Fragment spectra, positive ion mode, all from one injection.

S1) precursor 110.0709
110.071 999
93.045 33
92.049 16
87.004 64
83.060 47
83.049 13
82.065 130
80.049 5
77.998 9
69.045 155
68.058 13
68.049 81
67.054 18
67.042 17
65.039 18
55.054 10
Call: The ion is C5H8N3+. tR 3.5 min.
Fragment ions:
55.054 = C4H7+ (CHN3 lost)
68.049 = C4H6N+ (CH2N2 lost)
69.045 = C3H5N2+ (C2H3N lost)
83.060 = C4H7N2+ (HCN lost)
93.045 = C5H5N2+ (NH3 lost)
110.071 = C5H8N3+ (precursor)

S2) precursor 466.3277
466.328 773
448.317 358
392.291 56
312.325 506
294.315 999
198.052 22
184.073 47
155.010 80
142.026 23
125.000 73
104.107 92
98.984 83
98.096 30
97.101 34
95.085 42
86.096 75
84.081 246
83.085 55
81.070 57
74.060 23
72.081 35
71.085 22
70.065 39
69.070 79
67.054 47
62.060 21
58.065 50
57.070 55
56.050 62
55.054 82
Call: Likely formula C23H48NO6P ([M+H]+, ion C23H49NO6P+). Class: Glycerophospholipids. tR 3.5 min.
Fragment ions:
55.054 = C4H7+
56.050 = C3H6N+
57.070 = C4H9+
58.065 = C3H8N+
67.054 = C5H7+
69.070 = C5H9+
81.070 = C6H9+
83.085 = C6H11+
84.081 = C5H10N+
86.096 = C5H12N+
95.085 = C7H11+
98.984 = H4O4P+
104.107 = C5H14NO+
125.000 = C2H6O4P+
155.010 = C3H8O5P+
184.073 = C5H15NO4P+
294.315 = C20H40N+
312.325 = C20H42NO+
392.291 = C20H43NO4P+ (C3H6O2 lost)
448.317 = C23H47NO5P+ (H2O lost)
466.328 = C23H49NO6P+ (precursor)

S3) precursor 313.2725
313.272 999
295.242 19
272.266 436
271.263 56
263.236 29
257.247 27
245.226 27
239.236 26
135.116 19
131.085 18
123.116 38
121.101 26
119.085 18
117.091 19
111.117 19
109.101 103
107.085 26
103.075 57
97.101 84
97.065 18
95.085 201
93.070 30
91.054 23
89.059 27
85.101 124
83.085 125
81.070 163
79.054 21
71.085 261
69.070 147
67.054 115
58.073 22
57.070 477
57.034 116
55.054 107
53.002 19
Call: The ion is C19H37O3+. Class: Glycerolipids. tR 3.5 min.
Fragment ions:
53.002 = C3HO+
55.054 = C4H7+
57.034 = C3H5O+
57.070 = C4H9+
67.054 = C5H7+
69.070 = C5H9+
71.085 = C5H11+
79.054 = C6H7+
81.070 = C6H9+
83.085 = C6H11+
85.101 = C6H13+
91.054 = C7H7+
93.070 = C7H9+
95.085 = C7H11+
97.101 = C7H13+
103.075 = C5H11O2+
107.085 = C8H11+
109.101 = C8H13+
111.117 = C8H15+
117.091 = C6H13O2+
121.101 = C9H13+
123.116 = C9H15+
239.236 = C16H31O+ (C3H6O2 lost)
245.226 = C18H29+ (CH8O3 lost)
257.247 = C16H33O2+ (C3H4O lost)
263.236 = C18H31O+ (CH6O2 lost)
271.263 = C17H35O2+ (C2H2O lost)
313.272 = C19H37O3+ (precursor)

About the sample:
Species: Mus musculus
MS platform: Q Exactive
Preparation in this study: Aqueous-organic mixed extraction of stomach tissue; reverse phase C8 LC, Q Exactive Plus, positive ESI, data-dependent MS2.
Time: 89 days
Material: stomach tissue
Method: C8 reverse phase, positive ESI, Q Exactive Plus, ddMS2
Stomach position: left
Health: uninfected
Project: Mice GIMap Stomach Positive
Repository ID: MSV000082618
